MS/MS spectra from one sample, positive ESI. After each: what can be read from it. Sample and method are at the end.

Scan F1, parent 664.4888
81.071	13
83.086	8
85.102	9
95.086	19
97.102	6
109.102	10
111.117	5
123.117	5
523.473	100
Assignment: Level 3: PE 30:0 | C35H70NO8P | [M+H]+. It comes off at 471 s.
Fragment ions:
81.071: C6H9+
83.086: C6H11+
85.102: C6H13+
95.086: C7H11+
97.102: C7H13+
109.102: C8H13+
111.117: C8H15+
123.117: C9H15+
523.473: C33H63O4+

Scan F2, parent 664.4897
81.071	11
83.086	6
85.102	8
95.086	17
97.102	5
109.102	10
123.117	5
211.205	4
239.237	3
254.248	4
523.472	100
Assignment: [M+H]+ of PE 30:0, C35H70NO8P (rule-based lipid annotation). It comes off at 487 s.
Fragment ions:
81.071: C6H9+
83.086: C6H11+
85.102: C6H13+
95.086: C7H11+
97.102: C7H13+
109.102: C8H13+
123.117: C9H15+
211.205: C14H27O+
523.472: C33H63O4+

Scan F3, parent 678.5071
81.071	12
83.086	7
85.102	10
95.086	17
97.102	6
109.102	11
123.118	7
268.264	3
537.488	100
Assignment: Lipid: PE 31:0 (C36H72NO8P, [M+H]+). It comes off at 478 s.
Fragment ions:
81.071: C6H9+
83.086: C6H11+
85.102: C6H13+
95.086: C7H11+
97.102: C7H13+
109.102: C8H13+
123.118: C9H15+
537.488: C34H65O4+

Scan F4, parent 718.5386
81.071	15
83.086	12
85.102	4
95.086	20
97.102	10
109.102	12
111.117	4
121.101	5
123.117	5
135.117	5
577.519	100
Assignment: Level 3: PE 34:1 | C39H76NO8P | [M+H]+. It comes off at 481 s.
Fragment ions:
81.071: C6H9+
83.086: C6H11+
95.086: C7H11+
97.102: C7H13+
109.102: C8H13+
121.101: C9H13+
123.117: C9H15+
135.117: C10H15+
577.519: C37H69O4+

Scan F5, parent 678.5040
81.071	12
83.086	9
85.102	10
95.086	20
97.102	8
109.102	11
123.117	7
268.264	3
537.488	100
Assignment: Fragments are those of a phosphatidylethanolamine. Mass fits PE 31:0, C36H72NO8P, as [M+H]+. Only the total of carbons and double bonds is known. It comes off at 474 s.
Fragment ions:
81.071: C6H9+
83.086: C6H11+
85.102: C6H13+
95.086: C7H11+
97.102: C7H13+
109.102: C8H13+
123.117: C9H15+
537.488: C34H65O4+

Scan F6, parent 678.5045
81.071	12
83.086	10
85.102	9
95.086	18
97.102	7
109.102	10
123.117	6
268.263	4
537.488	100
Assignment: [M+H]+ of PE 31:0, C36H72NO8P (rule-based lipid annotation). Sum composition; the individual chains are not resolved. It comes off at 482 s.
Fragment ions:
81.071: C6H9+
83.086: C6H11+
85.102: C6H13+
95.086: C7H11+
97.102: C7H13+
109.102: C8H13+
123.117: C9H15+
268.263: C17H34NO+
537.488: C34H65O4+

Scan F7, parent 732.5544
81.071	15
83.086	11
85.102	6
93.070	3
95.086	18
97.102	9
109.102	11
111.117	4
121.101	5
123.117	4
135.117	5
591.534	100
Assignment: Lipid: PE 35:1 (C40H78NO8P, [M+H]+). It comes off at 479 s.
Fragment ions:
81.071: C6H9+
83.086: C6H11+
85.102: C6H13+
95.086: C7H11+
97.102: C7H13+
109.102: C8H13+
111.117: C8H15+
121.101: C9H13+
123.117: C9H15+
135.117: C10H15+
591.534: C38H71O4+

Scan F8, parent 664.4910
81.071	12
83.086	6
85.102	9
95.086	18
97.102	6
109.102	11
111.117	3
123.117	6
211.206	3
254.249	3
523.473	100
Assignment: Lipid: PE 30:0 (C35H70NO8P, [M+H]+). Only the total of carbons and double bonds is known. It comes off at 478 s.
Fragment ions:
81.071: C6H9+
83.086: C6H11+
85.102: C6H13+
95.086: C7H11+
97.102: C7H13+
109.102: C8H13+
123.117: C9H15+
523.473: C33H63O4+

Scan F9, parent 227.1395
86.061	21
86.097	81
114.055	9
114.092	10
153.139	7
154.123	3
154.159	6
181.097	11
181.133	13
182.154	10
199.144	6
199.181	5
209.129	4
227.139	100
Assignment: Likely formula C11H18N2O3 ([M+H]+, ion C11H19N2O3+). Likely class: Carboxylic acids and derivatives. It comes off at 477 s.
Candidates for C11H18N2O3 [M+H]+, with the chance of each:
cyclo(L-Leu-L-4-Hyp), CC(C)CC1NC(=O)C2CC(O)CN2C1=O, p=15%
CC(C)CC1NC(=O)C2C(O)CCN2C1=O, p=11%
CCC(C)C1NC(=O)C2CC(O)CN2C1=O, p=6%
CCC(C)C1NC(=O)C2C(O)CCN2C1=O, p=4%
CC(C)CC1N=C(O)C2CCC(O)N2C1=O, p=3%
something else, p=61%
Fragment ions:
86.061: C4H8NO+
86.097: C5H12N+
114.055: C5H8NO2+
114.092: C6H12NO+
153.139: C9H17N2+ loss of C2H2O3
181.097: C9H13N2O2+ loss of C2H6O
181.133: C10H17N2O+ loss of CH2O2
199.144: C10H19N2O2+ loss of CO
209.129: C11H17N2O2+ loss of H2O
227.139: precursor

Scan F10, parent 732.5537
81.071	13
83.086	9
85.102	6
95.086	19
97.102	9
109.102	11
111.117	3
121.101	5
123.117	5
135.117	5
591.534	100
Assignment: Level 3: PE 35:1 | C40H78NO8P | [M+H]+. It comes off at 486 s.
Fragment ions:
81.071: C6H9+
83.086: C6H11+
85.102: C6H13+
95.086: C7H11+
97.102: C7H13+
109.102: C8H13+
121.101: C9H13+
123.117: C9H15+
135.117: C10H15+
591.534: C38H71O4+

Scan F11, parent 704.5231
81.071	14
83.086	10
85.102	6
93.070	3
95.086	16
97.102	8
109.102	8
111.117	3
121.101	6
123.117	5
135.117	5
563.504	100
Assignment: Lipid: PE 33:1 (C38H74NO8P, [M+H]+). It comes off at 489 s.
Fragment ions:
81.071: C6H9+
83.086: C6H11+
85.102: C6H13+
95.086: C7H11+
97.102: C7H13+
109.102: C8H13+
121.101: C9H13+
123.117: C9H15+
135.117: C10H15+
563.504: C36H67O4+

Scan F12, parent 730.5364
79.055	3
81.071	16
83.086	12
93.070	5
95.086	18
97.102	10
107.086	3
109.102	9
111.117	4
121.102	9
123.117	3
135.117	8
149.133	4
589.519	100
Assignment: Fragments are those of a phosphatidylethanolamine. Mass fits PE 35:2, C40H76NO8P, as [M+H]+. Only the total of carbons and double bonds is known. It comes off at 474 s.
Fragment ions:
81.071: C6H9+
83.086: C6H11+
93.070: C7H9+
95.086: C7H11+
97.102: C7H13+
109.102: C8H13+
121.102: C9H13+
135.117: C10H15+
149.133: C11H17+
589.519: C38H69O4+

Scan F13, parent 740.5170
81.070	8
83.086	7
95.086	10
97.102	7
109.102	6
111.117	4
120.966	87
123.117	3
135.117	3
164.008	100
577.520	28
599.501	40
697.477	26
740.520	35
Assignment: Likely formula C39H76NO8P ([M+Na]+, ion C39H76NNaO8P+). Likely class: Glycerophospholipids. It comes off at 486 s.
Fragment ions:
81.070: C6H9+
83.086: C6H11+
95.086: C7H11+
97.102: C7H13+
109.102: C8H13+
164.008: C2H8NNaO4P+
577.520: C37H69O4+
599.501: C37H68NaO4+
697.477: C37H71NaO8P+ loss of C2H5N
740.520: precursor

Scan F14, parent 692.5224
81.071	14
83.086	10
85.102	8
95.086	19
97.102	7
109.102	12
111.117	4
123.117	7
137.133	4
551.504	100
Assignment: PE 32:0, C37H74NO8P, [M+H]+; phosphatidylethanolamine by its class-specific fragments. It comes off at 479 s.
Fragment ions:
81.071: C6H9+
83.086: C6H11+
85.102: C6H13+
95.086: C7H11+
97.102: C7H13+
109.102: C8H13+
123.117: C9H15+
551.504: C35H67O4+

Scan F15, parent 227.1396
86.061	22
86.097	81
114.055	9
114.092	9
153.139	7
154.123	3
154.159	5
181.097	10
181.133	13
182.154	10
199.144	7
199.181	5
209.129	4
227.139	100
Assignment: Likely formula C11H18N2O3 ([M+H]+, ion C11H19N2O3+). Likely class: Carboxylic acids and derivatives. It comes off at 483 s.
Candidates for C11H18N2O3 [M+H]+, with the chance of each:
cyclo(L-Leu-L-4-Hyp), CC(C)CC1NC(=O)C2CC(O)CN2C1=O, p=15%
CC(C)CC1NC(=O)C2C(O)CCN2C1=O, p=11%
CCC(C)C1NC(=O)C2CC(O)CN2C1=O, p=6%
CCC(C)C1NC(=O)C2C(O)CCN2C1=O, p=4%
CC(C)CC1N=C(O)C2CCC(O)N2C1=O, p=3%
something else, p=61%
Fragment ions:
86.061: C4H8NO+
86.097: C5H12N+
114.055: C5H8NO2+
114.092: C6H12NO+
153.139: C9H17N2+ loss of C2H2O3
181.097: C9H13N2O2+ loss of C2H6O
181.133: C10H17N2O+ loss of CH2O2
199.144: C10H19N2O2+ loss of CO
209.129: C11H17N2O2+ loss of H2O
227.139: precursor

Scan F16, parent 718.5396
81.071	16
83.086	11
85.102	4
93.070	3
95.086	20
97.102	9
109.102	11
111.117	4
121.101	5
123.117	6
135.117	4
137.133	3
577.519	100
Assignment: phosphatidylethanolamine; PE 34:1; C39H76NO8P; [M+H]+. It comes off at 476 s.
Fragment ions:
81.071: C6H9+
83.086: C6H11+
85.102: C6H13+
95.086: C7H11+
97.102: C7H13+
109.102: C8H13+
121.101: C9H13+
123.117: C9H15+
135.117: C10H15+
577.519: C37H69O4+

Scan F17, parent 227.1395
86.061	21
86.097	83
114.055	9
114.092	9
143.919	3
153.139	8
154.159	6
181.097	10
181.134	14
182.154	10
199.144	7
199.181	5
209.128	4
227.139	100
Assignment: Likely formula C11H18N2O3 ([M+H]+, ion C11H19N2O3+). Likely class: Carboxylic acids and derivatives. It comes off at 471 s.
Candidates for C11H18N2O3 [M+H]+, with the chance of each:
cyclo(L-Leu-L-4-Hyp), CC(C)CC1NC(=O)C2CC(O)CN2C1=O, p=15%
CC(C)CC1NC(=O)C2C(O)CCN2C1=O, p=11%
CCC(C)C1NC(=O)C2CC(O)CN2C1=O, p=6%
CCC(C)C1NC(=O)C2C(O)CCN2C1=O, p=4%
CC(C)CC1N=C(O)C2CCC(O)N2C1=O, p=3%
something else, p=61%
Fragment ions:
86.061: C4H8NO+
86.097: C5H12N+
114.055: C5H8NO2+
114.092: C6H12NO+
153.139: C9H17N2+ loss of C2H2O3
181.097: C9H13N2O2+ loss of C2H6O
181.134: C10H17N2O+ loss of CH2O2
199.144: C10H19N2O2+ loss of CO
209.128: C11H17N2O2+ loss of H2O
227.139: precursor

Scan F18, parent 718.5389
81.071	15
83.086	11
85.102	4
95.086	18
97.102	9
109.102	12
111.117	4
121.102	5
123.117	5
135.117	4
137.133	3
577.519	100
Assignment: Lipid: PE 34:1 (C39H76NO8P, [M+H]+). Only the total of carbons and double bonds is known. It comes off at 470 s.
Fragment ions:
81.071: C6H9+
83.086: C6H11+
95.086: C7H11+
97.102: C7H13+
109.102: C8H13+
121.102: C9H13+
123.117: C9H15+
135.117: C10H15+
577.519: C37H69O4+

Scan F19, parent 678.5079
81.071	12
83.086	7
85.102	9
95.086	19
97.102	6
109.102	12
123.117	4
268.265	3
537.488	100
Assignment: Level 3: PE 31:0 | C36H72NO8P | [M+H]+. It comes off at 466 s.
Fragment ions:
81.071: C6H9+
83.086: C6H11+
85.102: C6H13+
95.086: C7H11+
97.102: C7H13+
109.102: C8H13+
123.117: C9H15+
537.488: C34H65O4+

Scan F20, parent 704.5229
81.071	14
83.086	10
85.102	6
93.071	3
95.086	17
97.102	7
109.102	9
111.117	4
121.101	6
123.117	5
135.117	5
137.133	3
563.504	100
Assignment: Level 3: PE 33:1 | C38H74NO8P | [M+H]+. Sum composition; the individual chains are not resolved. It comes off at 467 s.
Fragment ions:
81.071: C6H9+
83.086: C6H11+
85.102: C6H13+
95.086: C7H11+
97.102: C7H13+
109.102: C8H13+
121.101: C9H13+
123.117: C9H15+
135.117: C10H15+
563.504: C36H67O4+

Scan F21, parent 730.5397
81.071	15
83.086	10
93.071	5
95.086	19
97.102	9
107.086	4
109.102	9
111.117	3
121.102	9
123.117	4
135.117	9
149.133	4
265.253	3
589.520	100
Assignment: Fragments are those of a phosphatidylethanolamine. Mass fits PE 35:2, C40H76NO8P, as [M+H]+. It comes off at 480 s.
Fragment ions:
81.071: C6H9+
83.086: C6H11+
93.071: C7H9+
95.086: C7H11+
97.102: C7H13+
109.102: C8H13+
121.102: C9H13+
123.117: C9H15+
135.117: C10H15+
589.520: C38H69O4+

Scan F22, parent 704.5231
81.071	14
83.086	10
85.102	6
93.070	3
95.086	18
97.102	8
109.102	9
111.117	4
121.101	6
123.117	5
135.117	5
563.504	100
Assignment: Level 3: PE 33:1 | C38H74NO8P | [M+H]+. It comes off at 478 s.
Fragment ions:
81.071: C6H9+
83.086: C6H11+
85.102: C6H13+
95.086: C7H11+
97.102: C7H13+
109.102: C8H13+
121.101: C9H13+
123.117: C9H15+
135.117: C10H15+
563.504: C36H67O4+

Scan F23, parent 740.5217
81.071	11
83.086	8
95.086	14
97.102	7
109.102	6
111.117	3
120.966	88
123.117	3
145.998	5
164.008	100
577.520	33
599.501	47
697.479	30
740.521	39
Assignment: Likely formula C39H76NO8P ([M+Na]+, ion C39H76NNaO8P+). Likely class: Glycerophospholipids. It comes off at 485 s.
Fragment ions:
81.071: C6H9+
83.086: C6H11+
95.086: C7H11+
97.102: C7H13+
109.102: C8H13+
145.998: C2H6NNaO3P+
164.008: C2H8NNaO4P+
599.501: C37H68NaO4+
697.479: C37H71NaO8P+ loss of C2H5N
740.521: precursor

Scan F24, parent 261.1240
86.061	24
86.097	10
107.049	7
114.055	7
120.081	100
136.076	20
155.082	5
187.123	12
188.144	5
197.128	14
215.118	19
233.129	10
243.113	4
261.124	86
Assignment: Ion formula C14H17N2O3+; adduct and structure open. Likely class: Carboxylic acids and derivatives. It comes off at 470 s.
Fragment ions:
86.061: C4H8NO+
86.097: C5H12N+
107.049: C7H7O+
114.055: C5H8NO2+
120.081: C8H10N+
136.076: C8H10NO+
155.082: C7H11N2O2+
187.123: C12H15N2+ loss of C2H2O3
215.118: C13H15N2O+ loss of CH2O2
233.129: C13H17N2O2+ loss of CO
243.113: C14H15N2O2+ loss of H2O
261.124: precursor

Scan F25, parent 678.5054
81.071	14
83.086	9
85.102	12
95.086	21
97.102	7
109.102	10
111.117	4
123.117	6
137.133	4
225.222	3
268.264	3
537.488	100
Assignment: [M+H]+ of PE 31:0, C36H72NO8P (rule-based lipid annotation). Sum composition; the individual chains are not resolved. It comes off at 467 s.
Fragment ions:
81.071: C6H9+
83.086: C6H11+
85.102: C6H13+
95.086: C7H11+
97.102: C7H13+
109.102: C8H13+
123.117: C9H15+
537.488: C34H65O4+

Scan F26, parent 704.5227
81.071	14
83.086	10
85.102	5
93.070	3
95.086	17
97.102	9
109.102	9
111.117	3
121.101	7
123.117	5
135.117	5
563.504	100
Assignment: PE 33:1, C38H74NO8P, [M+H]+; phosphatidylethanolamine by its class-specific fragments. It comes off at 483 s.
Fragment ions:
81.071: C6H9+
83.086: C6H11+
85.102: C6H13+
95.086: C7H11+
97.102: C7H13+
109.102: C8H13+
121.101: C9H13+
123.117: C9H15+
135.117: C10H15+
563.504: C36H67O4+

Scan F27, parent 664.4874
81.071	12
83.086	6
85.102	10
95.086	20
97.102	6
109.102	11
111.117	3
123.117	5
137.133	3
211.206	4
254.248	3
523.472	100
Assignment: Ion formula C35H71NO8P+; adduct and structure open. Likely class: Glycerophospholipids. It comes off at 479 s.
Fragment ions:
81.071: C6H9+
83.086: C6H11+
85.102: C6H13+
95.086: C7H11+
97.102: C7H13+
109.102: C8H13+
123.117: C9H15+
523.472: C33H63O4+

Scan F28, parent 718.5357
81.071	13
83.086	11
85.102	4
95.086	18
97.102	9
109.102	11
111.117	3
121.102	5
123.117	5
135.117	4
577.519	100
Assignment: Lipid: PE 34:1 (C39H76NO8P, [M+H]+). Only the total of carbons and double bonds is known. It comes off at 470 s.
Fragment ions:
81.071: C6H9+
83.086: C6H11+
85.102: C6H13+
95.086: C7H11+
97.102: C7H13+
109.102: C8H13+
121.102: C9H13+
123.117: C9H15+
577.519: C37H69O4+

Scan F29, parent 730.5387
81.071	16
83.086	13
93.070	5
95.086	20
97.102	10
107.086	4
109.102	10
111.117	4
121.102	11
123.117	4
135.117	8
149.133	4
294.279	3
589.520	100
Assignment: Level 3: PE 35:2 | C40H76NO8P | [M+H]+. It comes off at 470 s.
Fragment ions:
81.071: C6H9+
83.086: C6H11+
93.070: C7H9+
95.086: C7H11+
97.102: C7H13+
107.086: C8H11+
109.102: C8H13+
111.117: C8H15+
121.102: C9H13+
135.117: C10H15+
589.520: C38H69O4+

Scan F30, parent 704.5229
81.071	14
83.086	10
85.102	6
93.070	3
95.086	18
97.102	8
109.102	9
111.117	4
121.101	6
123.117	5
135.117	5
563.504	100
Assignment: Level 3: PE 33:1 | C38H74NO8P | [M+H]+. It comes off at 472 s.
Fragment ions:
81.071: C6H9+
83.086: C6H11+
85.102: C6H13+
95.086: C7H11+
97.102: C7H13+
109.102: C8H13+
121.101: C9H13+
123.117: C9H15+
135.117: C10H15+
563.504: C36H67O4+

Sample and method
Sample origin: Alteromonas
Instrument: Q Exactive
Preparation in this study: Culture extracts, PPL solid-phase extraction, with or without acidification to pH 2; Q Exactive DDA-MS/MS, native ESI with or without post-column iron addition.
Medium: iron-free medium
Genotype: wild type
Method: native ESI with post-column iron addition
Extract: PPL SPE, not acidified
Study: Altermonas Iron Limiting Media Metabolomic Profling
